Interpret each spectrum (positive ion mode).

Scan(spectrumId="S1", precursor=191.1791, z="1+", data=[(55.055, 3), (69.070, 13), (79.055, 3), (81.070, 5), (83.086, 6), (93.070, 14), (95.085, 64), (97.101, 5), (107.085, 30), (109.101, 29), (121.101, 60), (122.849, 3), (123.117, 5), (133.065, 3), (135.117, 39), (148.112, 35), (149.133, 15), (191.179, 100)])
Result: Ion formula C14H23+; adduct and structure open. Estimated probability 1.00. Retention 5.7 min.
Peak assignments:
  55.055 C4H7+ loss of C10H16
  69.070 C5H9+ loss of C9H14
  79.055 C6H7+ loss of C8H16
  81.070 C6H9+ loss of C8H14
  83.086 C6H11+ loss of C8H12
  93.070 C7H9+ loss of C7H14
  95.085 C7H11+ loss of C7H12
  97.101 C7H13+ loss of C7H10
  107.085 C8H11+ loss of C6H12
  109.101 C8H13+ loss of C6H10
  121.101 C9H13+ loss of C5H10
  123.117 C9H15+ loss of C5H8
  135.117 C10H15+ loss of C4H8
  149.133 C11H17+ loss of C3H6
  191.179 C14H23+ (precursor)

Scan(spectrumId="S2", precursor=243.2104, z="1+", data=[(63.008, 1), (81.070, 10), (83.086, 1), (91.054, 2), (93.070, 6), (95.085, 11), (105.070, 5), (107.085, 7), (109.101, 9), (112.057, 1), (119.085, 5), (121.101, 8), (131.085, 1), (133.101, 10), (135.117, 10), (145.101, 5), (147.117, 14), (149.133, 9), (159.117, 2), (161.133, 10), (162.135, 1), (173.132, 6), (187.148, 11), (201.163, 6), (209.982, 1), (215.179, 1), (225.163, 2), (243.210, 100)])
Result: Ion formula C18H27+; adduct and structure open. Estimated probability 1.00. Retention 5.3 min.
Peak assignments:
  81.070 C6H9+ loss of C12H18
  83.086 C6H11+ loss of C12H16
  91.054 C7H7+ loss of C11H20
  93.070 C7H9+ loss of C11H18
  95.085 C7H11+ loss of C11H16
  105.070 C8H9+ loss of C10H18
  107.085 C8H11+ loss of C10H16
  109.101 C8H13+ loss of C10H14
  119.085 C9H11+ loss of C9H16
  121.101 C9H13+ loss of C9H14
  131.085 C10H11+ loss of C8H16
  133.101 C10H13+ loss of C8H14
  135.117 C10H15+ loss of C8H12
  145.101 C11H13+ loss of C7H14
  147.117 C11H15+ loss of C7H12
  149.133 C11H17+ loss of C7H10
  159.117 C12H15+ loss of C6H12
  161.133 C12H17+ loss of C6H10
  173.132 C13H17+ loss of C5H10
  187.148 C14H19+ loss of C4H8
  201.163 C15H21+ loss of C3H6
  215.179 C16H23+ loss of C2H4
  243.210 C18H27+ (precursor)

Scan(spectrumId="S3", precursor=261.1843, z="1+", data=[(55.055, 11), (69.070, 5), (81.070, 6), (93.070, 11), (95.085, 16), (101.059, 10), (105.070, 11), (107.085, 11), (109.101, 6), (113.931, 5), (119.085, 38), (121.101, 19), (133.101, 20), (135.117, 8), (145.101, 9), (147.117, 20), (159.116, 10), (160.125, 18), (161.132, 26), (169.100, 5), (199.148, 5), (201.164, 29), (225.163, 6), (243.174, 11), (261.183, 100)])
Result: Ion formula C17H25O2+; adduct and structure open. Estimated probability 1.00. Retention 5.3 min.
Peak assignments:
  55.055 C4H7+
  69.070 C5H9+ loss of C12H16O2
  81.070 C6H9+ loss of C11H16O2
  93.070 C7H9+ loss of C10H16O2
  95.085 C7H11+ loss of C10H14O2
  101.059 C5H9O2+ loss of C12H16
  105.070 C8H9+ loss of C9H16O2
  107.085 C8H11+ loss of C9H14O2
  109.101 C8H13+ loss of C9H12O2
  119.085 C9H11+ loss of C8H14O2
  121.101 C9H13+ loss of C8H12O2
  133.101 C10H13+ loss of C7H12O2
  135.117 C10H15+ loss of C7H10O2
  145.101 C11H13+ loss of C6H12O2
  147.117 C11H15+ loss of C6H10O2
  159.116 C12H15+ loss of C5H10O2
  160.125 C12H16+•
  161.132 C12H17+ loss of C5H8O2
  199.148 C15H19+ loss of C2H6O2
  201.164 C15H21+ loss of C2H4O2
  225.163 C17H21+ loss of 2 H2O
  243.174 C17H23O+ loss of H2O
  261.183 C17H25O2+ (precursor)

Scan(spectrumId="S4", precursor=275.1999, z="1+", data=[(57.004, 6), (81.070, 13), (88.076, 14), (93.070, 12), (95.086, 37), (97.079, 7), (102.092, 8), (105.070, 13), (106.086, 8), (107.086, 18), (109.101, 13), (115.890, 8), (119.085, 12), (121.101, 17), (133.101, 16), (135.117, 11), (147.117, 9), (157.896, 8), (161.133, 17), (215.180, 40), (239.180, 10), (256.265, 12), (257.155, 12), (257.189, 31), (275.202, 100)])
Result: Ion formula C18H27O2+; adduct and structure open. Estimated probability 0.99. Retention 5.4 min.
Candidates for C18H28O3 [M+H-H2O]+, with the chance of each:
  17beta-Hydroxy-2-oxa-5alpha-androstan-3-one, CC12CCC3C(CCC4CC(=O)OCC43C)C1CCC2O 0.26
  CC12CCC3C(CCC4OC(=O)CCC43C)C1CCC2O 0.03
  none of these 0.71
Peak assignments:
  81.070 C6H9+ loss of C12H18O2
  93.070 C7H9+ loss of C11H18O2
  95.086 C7H11+ loss of C11H16O2
  105.070 C8H9+ loss of C10H18O2
  107.086 C8H11+ loss of C10H16O2
  109.101 C8H13+ loss of C10H14O2
  119.085 C9H11+ loss of C9H16O2
  121.101 C9H13+ loss of C9H14O2
  133.101 C10H13+ loss of C8H14O2
  135.117 C10H15+ loss of C8H12O2
  147.117 C11H15+ loss of C7H12O2
  161.133 C12H17+ loss of C6H10O2
  215.180 C16H23+ loss of C2H4O2
  239.180 C18H23+ loss of 2 H2O
  257.189 C18H25O+ loss of H2O
  275.202 C18H27O2+ (precursor)

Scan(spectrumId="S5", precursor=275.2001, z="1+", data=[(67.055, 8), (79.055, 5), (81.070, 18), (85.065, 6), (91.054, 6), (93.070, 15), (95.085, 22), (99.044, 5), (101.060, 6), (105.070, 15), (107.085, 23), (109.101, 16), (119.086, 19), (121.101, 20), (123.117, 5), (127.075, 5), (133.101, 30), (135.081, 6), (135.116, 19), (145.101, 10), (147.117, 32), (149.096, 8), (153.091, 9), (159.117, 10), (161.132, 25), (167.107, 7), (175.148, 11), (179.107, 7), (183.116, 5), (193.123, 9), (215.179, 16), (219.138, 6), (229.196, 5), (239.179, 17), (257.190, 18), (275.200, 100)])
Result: Ion formula C18H27O2+; adduct and structure open. Likely class: Fatty Acyls. Estimated probability 1.00. Retention 5.7 min.
Peak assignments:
  67.055 C5H7+
  79.055 C6H7+ loss of C12H20O2
  81.070 C6H9+ loss of C12H18O2
  85.065 C5H9O+ loss of C13H18O
  91.054 C7H7+ loss of C11H20O2
  93.070 C7H9+ loss of C11H18O2
  95.085 C7H11+ loss of C11H16O2
  99.044 C5H7O2+ loss of C13H20
  101.060 C5H9O2+ loss of C13H18
  105.070 C8H9+ loss of C10H18O2
  107.085 C8H11+ loss of C10H16O2
  109.101 C8H13+ loss of C10H14O2
  119.086 C9H11+ loss of C9H16O2
  121.101 C9H13+ loss of C9H14O2
  123.117 C9H15+ loss of C9H12O2
  127.075 C7H11O2+ loss of C11H16
  133.101 C10H13+ loss of C8H14O2
  135.081 C9H11O+ loss of C9H16O
  135.116 C10H15+ loss of C8H12O2
  145.101 C11H13+ loss of C7H14O2
  147.117 C11H15+ loss of C7H12O2
  149.096 C10H13O+ loss of C8H14O
  153.091 C9H13O2+ loss of C9H14
  159.117 C12H15+ loss of C6H12O2
  161.132 C12H17+ loss of C6H10O2
  167.107 C10H15O2+ loss of C8H12
  175.148 C13H19+ loss of C5H8O2
  179.107 C11H15O2+ loss of C7H12
  193.123 C12H17O2+ loss of C6H10
  215.179 C16H23+ loss of C2H4O2
  219.138 C14H19O2+ loss of C4H8
  239.179 C18H23+ loss of 2 H2O
  257.190 C18H25O+ loss of H2O
  275.200 C18H27O2+ (precursor)

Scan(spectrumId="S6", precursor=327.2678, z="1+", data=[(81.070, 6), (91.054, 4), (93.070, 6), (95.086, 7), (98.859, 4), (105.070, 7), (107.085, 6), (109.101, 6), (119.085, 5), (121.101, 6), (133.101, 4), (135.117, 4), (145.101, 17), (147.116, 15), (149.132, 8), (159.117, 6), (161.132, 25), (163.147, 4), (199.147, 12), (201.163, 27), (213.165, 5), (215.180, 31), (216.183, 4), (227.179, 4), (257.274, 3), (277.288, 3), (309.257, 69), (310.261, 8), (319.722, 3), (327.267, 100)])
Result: Ion formula C23H35O+; adduct and structure open. Likely class: Steroids and steroid derivatives. Estimated probability 1.00. Retention 5.4 min.
Candidates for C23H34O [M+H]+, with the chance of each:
  C=C1C=CCC23CCC4C(CCC5CC(O)CCC54C)C2CCC13 0.07
  C#CC(C)C1CCC2C3CC=C4CC(O)CCC4(C)C3CCC12C 0.06
  CC1CC(O)CC2CCC3=C4CCC5CCCCC5C4=CCC3C12 0.03
  none of these 0.84
Peak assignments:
  81.070 C6H9+
  91.054 C7H7+
  93.070 C7H9+
  95.086 C7H11+
  105.070 C8H9+
  107.085 C8H11+
  109.101 C8H13+
  119.085 C9H11+
  121.101 C9H13+
  133.101 C10H13+ loss of C13H22O
  135.117 C10H15+ loss of C13H20O
  145.101 C11H13+ loss of C12H22O
  147.116 C11H15+ loss of C12H20O
  149.132 C11H17+ loss of C12H18O
  159.117 C12H15+ loss of C11H20O
  161.132 C12H17+ loss of C11H18O
  163.147 C12H19+ loss of C11H16O
  199.147 C15H19+ loss of C8H16O
  201.163 C15H21+ loss of C8H14O
  215.180 C16H23+ loss of C7H12O
  227.179 C17H23+ loss of C6H12O
  309.257 C23H33+ loss of H2O
  327.267 C23H35O+ (precursor)

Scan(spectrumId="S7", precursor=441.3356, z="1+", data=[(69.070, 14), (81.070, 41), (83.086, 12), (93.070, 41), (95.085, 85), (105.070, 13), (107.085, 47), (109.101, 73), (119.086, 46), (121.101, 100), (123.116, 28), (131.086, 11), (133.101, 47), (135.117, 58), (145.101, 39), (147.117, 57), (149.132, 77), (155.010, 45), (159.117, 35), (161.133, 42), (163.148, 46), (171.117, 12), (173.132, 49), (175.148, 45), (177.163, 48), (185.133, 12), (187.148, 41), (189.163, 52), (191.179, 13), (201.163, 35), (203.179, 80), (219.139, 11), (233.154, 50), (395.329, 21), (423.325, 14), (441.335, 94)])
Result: Level 3: related to the [M+H-2H2O]+ ion of Obeticholic acid, CCC1C(O)C2C3CCC(C(C)CCC(=O)O)C3(C)CCC2C2(C)CCC(O)CC12, with +C3H4O (+56.0262 Da). Ion formula C29H45O3+. Treat the relationship as a lead only. Retention 6.0 min.
Peak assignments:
  81.070 C6H9+
  83.086 C6H11+
  93.070 C7H9+
  95.085 C7H11+
  105.070 C8H9+
  107.085 C8H11+
  109.101 C8H13+
  119.086 C9H11+
  121.101 C9H13+
  123.116 C9H15+
  131.086 C10H11+
  133.101 C10H13+
  135.117 C10H15+
  145.101 C11H13+
  147.117 C11H15+
  149.132 C11H17+
  159.117 C12H15+
  161.133 C12H17+
  163.148 C12H19+
  173.132 C13H17+
  175.148 C13H19+
  177.163 C13H21+
  185.133 C14H17+
  187.148 C14H19+
  189.163 C14H21+
  191.179 C14H23+
  201.163 C15H21+
  203.179 C15H23+
  233.154 C15H21O2+
  441.335 C29H45O3+ (precursor)

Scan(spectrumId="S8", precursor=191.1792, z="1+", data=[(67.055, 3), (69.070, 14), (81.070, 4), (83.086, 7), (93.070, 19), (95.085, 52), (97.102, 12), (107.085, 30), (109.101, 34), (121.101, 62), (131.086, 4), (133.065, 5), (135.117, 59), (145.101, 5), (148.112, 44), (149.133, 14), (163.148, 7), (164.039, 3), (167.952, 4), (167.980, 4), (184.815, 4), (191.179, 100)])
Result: Ion formula C14H23+; adduct and structure open. Estimated probability 1.00. Retention 6.0 min.
Peak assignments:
  67.055 C5H7+ loss of C9H16
  69.070 C5H9+ loss of C9H14
  81.070 C6H9+ loss of C8H14
  83.086 C6H11+ loss of C8H12
  93.070 C7H9+ loss of C7H14
  95.085 C7H11+ loss of C7H12
  97.102 C7H13+ loss of C7H10
  107.085 C8H11+ loss of C6H12
  109.101 C8H13+ loss of C6H10
  121.101 C9H13+ loss of C5H10
  135.117 C10H15+ loss of C4H8
  149.133 C11H17+ loss of C3H6
  163.148 C12H19+ loss of C2H4
  191.179 C14H23+ (precursor)

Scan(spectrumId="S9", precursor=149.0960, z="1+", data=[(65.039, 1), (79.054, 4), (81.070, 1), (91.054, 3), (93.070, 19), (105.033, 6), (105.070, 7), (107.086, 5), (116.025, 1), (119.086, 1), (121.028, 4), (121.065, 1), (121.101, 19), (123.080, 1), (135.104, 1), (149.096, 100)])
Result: Ion formula C10H13O+; adduct and structure open. Estimated probability 1.00. Retention 5.8 min.
Peak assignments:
  79.054 C6H7+ loss of C4H6O
  81.070 C6H9+ loss of C4H4O
  91.054 C7H7+ loss of C3H6O
  93.070 C7H9+ loss of C3H4O
  105.033 C7H5O+ loss of C3H8
  105.070 C8H9+ loss of C2H4O
  107.086 C8H11+ loss of C2H2O
  119.086 C9H11+ loss of CH2O
  121.065 C8H9O+ loss of C2H4
  121.101 C9H13+ loss of CO
  123.080 C8H11O+ loss of C2H2
  149.096 C10H13O+ (precursor)

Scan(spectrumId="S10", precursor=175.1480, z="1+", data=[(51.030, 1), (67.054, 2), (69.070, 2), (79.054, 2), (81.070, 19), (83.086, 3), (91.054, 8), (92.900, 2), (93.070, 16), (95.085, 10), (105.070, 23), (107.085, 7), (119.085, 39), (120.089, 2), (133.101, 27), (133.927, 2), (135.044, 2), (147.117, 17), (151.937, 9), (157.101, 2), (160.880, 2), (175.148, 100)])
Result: Ion formula C13H19+; adduct and structure open. Estimated probability 1.00. Retention 5.2 min.
Candidates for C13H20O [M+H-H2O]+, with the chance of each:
  2,5,5-trimethyl-1,3,6,7-tetrahydronaphthalen-2-ol, CC1(O)CC=C2C(=CCCC2(C)C)C1 0.12
  CC1=CC2=CC(O)CC(C)(C)C2CC1 (in silico) 0.03
  none of these 0.85
Peak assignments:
  67.054 C5H7+ loss of C8H12
  69.070 C5H9+ loss of C8H10
  79.054 C6H7+ loss of C7H12
  81.070 C6H9+ loss of C7H10
  83.086 C6H11+ loss of C7H8
  91.054 C7H7+ loss of C6H12
  93.070 C7H9+ loss of C6H10
  95.085 C7H11+ loss of C6H8
  105.070 C8H9+ loss of C5H10
  107.085 C8H11+ loss of C5H8
  119.085 C9H11+ loss of C4H8
  133.101 C10H13+ loss of C3H6
  147.117 C11H15+ loss of C2H4
  175.148 C13H19+ (precursor)

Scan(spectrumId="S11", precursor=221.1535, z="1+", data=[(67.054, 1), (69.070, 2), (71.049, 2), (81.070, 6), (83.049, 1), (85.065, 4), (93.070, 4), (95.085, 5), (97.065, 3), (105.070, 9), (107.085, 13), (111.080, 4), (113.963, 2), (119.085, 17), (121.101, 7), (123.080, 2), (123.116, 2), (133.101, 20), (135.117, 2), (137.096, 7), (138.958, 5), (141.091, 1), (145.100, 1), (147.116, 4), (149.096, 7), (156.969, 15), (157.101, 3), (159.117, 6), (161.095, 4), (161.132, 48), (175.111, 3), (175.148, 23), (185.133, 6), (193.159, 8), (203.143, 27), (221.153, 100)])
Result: Ion C14H21O2+, likely [M+H]+ of C14H20O2; structure open. Estimated probability 0.83. Retention 5.3 min.
Peak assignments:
  81.070 C6H9+ loss of C8H12O2
  85.065 C5H9O+ loss of C9H12O
  93.070 C7H9+ loss of C7H12O2
  95.085 C7H11+ loss of C7H10O2
  97.065 C6H9O+ loss of C8H12O
  105.070 C8H9+ loss of C6H12O2
  107.085 C8H11+ loss of C6H10O2
  111.080 C7H11O+ loss of C7H10O
  119.085 C9H11+ loss of C5H10O2
  121.101 C9H13+ loss of C5H8O2
  133.101 C10H13+ loss of C4H8O2
  137.096 C9H13O+ loss of C5H8O
  147.116 C11H15+ loss of C3H6O2
  149.096 C10H13O+ loss of C4H8O
  157.101 C12H13+ loss of C2H8O2
  159.117 C12H15+ loss of C2H6O2
  161.095 C11H13O+ loss of C3H8O
  161.132 C12H17+ loss of C2H4O2
  175.111 C12H15O+ loss of C2H6O
  175.148 C13H19+ loss of CH2O2
  185.133 C14H17+ loss of 2 H2O
  193.159 C13H21O+ loss of CO
  203.143 C14H19O+ loss of H2O
  221.153 C14H21O2+ (precursor)

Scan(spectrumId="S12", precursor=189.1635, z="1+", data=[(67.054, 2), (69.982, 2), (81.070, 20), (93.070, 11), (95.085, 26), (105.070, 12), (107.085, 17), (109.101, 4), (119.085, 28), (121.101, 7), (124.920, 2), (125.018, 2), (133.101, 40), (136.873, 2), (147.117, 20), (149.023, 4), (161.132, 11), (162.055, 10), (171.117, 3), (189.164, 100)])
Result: Ion formula C14H21+; adduct and structure open. Estimated probability 1.00. Retention 5.3 min.
Peak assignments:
  67.054 C5H7+ loss of C9H14
  81.070 C6H9+ loss of C8H12
  93.070 C7H9+ loss of C7H12
  95.085 C7H11+ loss of C7H10
  105.070 C8H9+ loss of C6H12
  107.085 C8H11+ loss of C6H10
  109.101 C8H13+ loss of C6H8
  119.085 C9H11+ loss of C5H10
  121.101 C9H13+ loss of C5H8
  133.101 C10H13+ loss of C4H8
  147.117 C11H15+ loss of C3H6
  161.132 C12H17+ loss of C2H4
  189.164 C14H21+ (precursor)

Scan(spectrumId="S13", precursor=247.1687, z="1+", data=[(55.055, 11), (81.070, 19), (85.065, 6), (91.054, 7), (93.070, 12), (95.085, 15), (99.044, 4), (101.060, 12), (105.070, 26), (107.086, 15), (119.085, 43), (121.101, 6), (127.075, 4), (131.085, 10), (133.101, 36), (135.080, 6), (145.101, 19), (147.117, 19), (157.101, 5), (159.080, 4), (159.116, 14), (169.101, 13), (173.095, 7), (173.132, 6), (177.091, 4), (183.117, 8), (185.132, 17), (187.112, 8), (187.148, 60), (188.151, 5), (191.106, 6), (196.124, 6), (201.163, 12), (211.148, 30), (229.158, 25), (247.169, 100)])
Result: Ion formula C16H23O2+; adduct and structure open. May be an in-source fragment. Estimated probability 1.00. Retention 5.7 min.
Peak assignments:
  55.055 C4H7+ loss of C12H16O2
  81.070 C6H9+ loss of C10H14O2
  85.065 C5H9O+ loss of C11H14O
  91.054 C7H7+ loss of C9H16O2
  93.070 C7H9+ loss of C9H14O2
  95.085 C7H11+ loss of C9H12O2
  99.044 C5H7O2+ loss of C11H16
  101.060 C5H9O2+ loss of C11H14
  105.070 C8H9+ loss of C8H14O2
  107.086 C8H11+ loss of C8H12O2
  119.085 C9H11+ loss of C7H12O2
  121.101 C9H13+ loss of C7H10O2
  127.075 C7H11O2+ loss of C9H12
  131.085 C10H11+ loss of C6H12O2
  133.101 C10H13+ loss of C6H10O2
  135.080 C9H11O+ loss of C7H12O
  145.101 C11H13+ loss of C5H10O2
  147.117 C11H15+ loss of C5H8O2
  157.101 C12H13+ loss of C4H10O2
  159.080 C11H11O+ loss of C5H12O
  159.116 C12H15+ loss of C4H8O2
  169.101 C13H13+ loss of C3H10O2
  173.095 C12H13O+ loss of C4H10O
  173.132 C13H17+ loss of C3H6O2
  177.091 C11H13O2+ loss of C5H10
  183.117 C14H15+ loss of C2H8O2
  185.132 C14H17+ loss of C2H6O2
  187.112 C13H15O+ loss of C3H8O
  187.148 C14H19+ loss of C2H4O2
  191.106 C12H15O2+ loss of C4H8
  201.163 C15H21+ loss of CH2O2
  211.148 C16H19+ loss of 2 H2O
  229.158 C16H21O+ loss of H2O
  247.169 C16H23O2+ (precursor)

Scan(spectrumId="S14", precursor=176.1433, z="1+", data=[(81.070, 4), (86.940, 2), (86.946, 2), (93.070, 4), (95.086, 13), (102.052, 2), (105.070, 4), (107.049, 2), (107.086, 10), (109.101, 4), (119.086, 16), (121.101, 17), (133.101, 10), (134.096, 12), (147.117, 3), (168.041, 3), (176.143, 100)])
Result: Ion formula C12H18N+; adduct and structure open. Estimated probability 0.99. Retention 6.1 min.
Peak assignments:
  81.070 C6H9+ loss of C6H9N
  93.070 C7H9+ loss of C5H9N
  95.086 C7H11+ loss of C5H7N
  105.070 C8H9+ loss of C4H9N
  107.086 C8H11+ loss of C4H7N
  109.101 C8H13+ loss of C4H5N
  119.086 C9H11+ loss of C3H7N
  121.101 C9H13+ loss of C3H5N
  133.101 C10H13+ loss of C2H5N
  134.096 C9H12N+ loss of C3H6
  147.117 C11H15+ loss of CH3N
  176.143 C12H18N+ (precursor)

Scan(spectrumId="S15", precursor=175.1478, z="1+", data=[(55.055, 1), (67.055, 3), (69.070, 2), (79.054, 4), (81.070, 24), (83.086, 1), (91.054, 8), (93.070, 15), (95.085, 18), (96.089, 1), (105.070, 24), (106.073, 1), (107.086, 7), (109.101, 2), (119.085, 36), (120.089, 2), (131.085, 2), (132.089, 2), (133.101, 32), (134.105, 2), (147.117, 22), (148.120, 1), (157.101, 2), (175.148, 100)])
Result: Ion formula C13H19+; adduct and structure open. Estimated probability 1.00. Retention 5.8 min.
Peak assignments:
  67.055 C5H7+ loss of C8H12
  69.070 C5H9+ loss of C8H10
  79.054 C6H7+ loss of C7H12
  81.070 C6H9+ loss of C7H10
  91.054 C7H7+ loss of C6H12
  93.070 C7H9+ loss of C6H10
  95.085 C7H11+ loss of C6H8
  105.070 C8H9+ loss of C5H10
  107.086 C8H11+ loss of C5H8
  109.101 C8H13+ loss of C5H6
  119.085 C9H11+ loss of C4H8
  131.085 C10H11+ loss of C3H8
  133.101 C10H13+ loss of C3H6
  147.117 C11H15+ loss of C2H4
  175.148 C13H19+ (precursor)

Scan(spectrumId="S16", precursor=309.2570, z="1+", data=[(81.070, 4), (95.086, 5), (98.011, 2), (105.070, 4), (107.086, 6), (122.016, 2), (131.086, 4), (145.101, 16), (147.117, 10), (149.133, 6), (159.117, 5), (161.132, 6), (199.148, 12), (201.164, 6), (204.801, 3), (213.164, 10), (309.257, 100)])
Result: Ion formula probably C23H33+. Estimated probability 0.58. Retention 5.2 min.
Peak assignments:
  81.070 C6H9+
  95.086 C7H11+
  105.070 C8H9+
  107.086 C8H11+
  131.086 C10H11+ loss of C13H22
  145.101 C11H13+ loss of C12H20
  147.117 C11H15+ loss of C12H18
  149.133 C11H17+ loss of C12H16
  159.117 C12H15+ loss of C11H18
  161.132 C12H17+ loss of C11H16
  199.148 C15H19+ loss of C8H14
  201.164 C15H21+ loss of C8H12
  213.164 C16H21+ loss of C7H12
  309.257 C23H33+ (precursor)

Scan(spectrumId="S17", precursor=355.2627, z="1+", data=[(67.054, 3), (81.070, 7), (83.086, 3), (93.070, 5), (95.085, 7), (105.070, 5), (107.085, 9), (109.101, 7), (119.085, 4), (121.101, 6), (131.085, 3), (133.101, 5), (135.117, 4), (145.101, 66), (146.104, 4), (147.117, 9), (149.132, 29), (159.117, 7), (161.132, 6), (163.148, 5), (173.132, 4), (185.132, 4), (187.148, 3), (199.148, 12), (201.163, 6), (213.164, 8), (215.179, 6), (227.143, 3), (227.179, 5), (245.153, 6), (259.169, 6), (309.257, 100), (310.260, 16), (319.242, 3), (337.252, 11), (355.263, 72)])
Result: Ion formula C24H35O2+; adduct and structure open. Likely class: Steroids and steroid derivatives. Estimated probability 1.00. Retention 5.4 min.
Peak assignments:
  81.070 C6H9+
  93.070 C7H9+
  95.085 C7H11+
  105.070 C8H9+
  107.085 C8H11+
  109.101 C8H13+
  121.101 C9H13+
  133.101 C10H13+
  135.117 C10H15+
  145.101 C11H13+
  147.117 C11H15+
  149.132 C11H17+
  159.117 C12H15+ loss of C12H20O2
  161.132 C12H17+ loss of C12H18O2
  163.148 C12H19+ loss of C12H16O2
  199.148 C15H19+ loss of C9H16O2
  201.163 C15H21+ loss of C9H14O2
  213.164 C16H21+ loss of C8H14O2
  215.179 C16H23+ loss of C8H12O2
  227.179 C17H23+ loss of C7H12O2
  245.153 C16H21O2+ loss of C8H14
  259.169 C17H23O2+ loss of C7H12
  309.257 C23H33+ loss of CH2O2
  337.252 C24H33O+ loss of H2O
  355.263 C24H35O2+ (precursor)

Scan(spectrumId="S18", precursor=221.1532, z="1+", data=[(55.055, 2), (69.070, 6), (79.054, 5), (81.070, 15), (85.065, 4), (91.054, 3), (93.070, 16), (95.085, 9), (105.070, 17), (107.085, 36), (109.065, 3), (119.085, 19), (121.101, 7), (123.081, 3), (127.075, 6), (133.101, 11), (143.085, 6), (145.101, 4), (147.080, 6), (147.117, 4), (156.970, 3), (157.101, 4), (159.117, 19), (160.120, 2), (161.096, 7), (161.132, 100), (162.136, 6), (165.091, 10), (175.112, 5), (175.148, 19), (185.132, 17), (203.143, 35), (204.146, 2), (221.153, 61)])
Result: Ion formula C14H21O2+; adduct and structure open. Estimated probability 1.00. Retention 5.7 min.
Peak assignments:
  69.070 C5H9+ loss of C9H12O2
  79.054 C6H7+ loss of C8H14O2
  81.070 C6H9+ loss of C8H12O2
  85.065 C5H9O+ loss of C9H12O
  93.070 C7H9+ loss of C7H12O2
  95.085 C7H11+ loss of C7H10O2
  105.070 C8H9+ loss of C6H12O2
  107.085 C8H11+ loss of C6H10O2
  119.085 C9H11+ loss of C5H10O2
  121.101 C9H13+ loss of C5H8O2
  127.075 C7H11O2+ loss of C7H10
  133.101 C10H13+ loss of C4H8O2
  143.085 C11H11+ loss of C3H10O2
  147.080 C10H11O+ loss of C4H10O
  147.117 C11H15+ loss of C3H6O2
  157.101 C12H13+ loss of C2H8O2
  159.117 C12H15+ loss of C2H6O2
  161.096 C11H13O+ loss of C3H8O
  161.132 C12H17+ loss of C2H4O2
  165.091 C10H13O2+ loss of C4H8
  175.112 C12H15O+ loss of C2H6O
  175.148 C13H19+ loss of CH2O2
  185.132 C14H17+ loss of 2 H2O
  203.143 C14H19O+ loss of H2O
  221.153 C14H21O2+ (precursor)

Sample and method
Source: Rattus
MS platform: Q Exactive
Preparation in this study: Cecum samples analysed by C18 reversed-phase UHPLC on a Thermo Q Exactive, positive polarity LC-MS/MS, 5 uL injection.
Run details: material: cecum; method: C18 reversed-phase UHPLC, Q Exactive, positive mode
Data set: SEED - Rat Cecum
Tags: SEED, CMI, rat, cecum
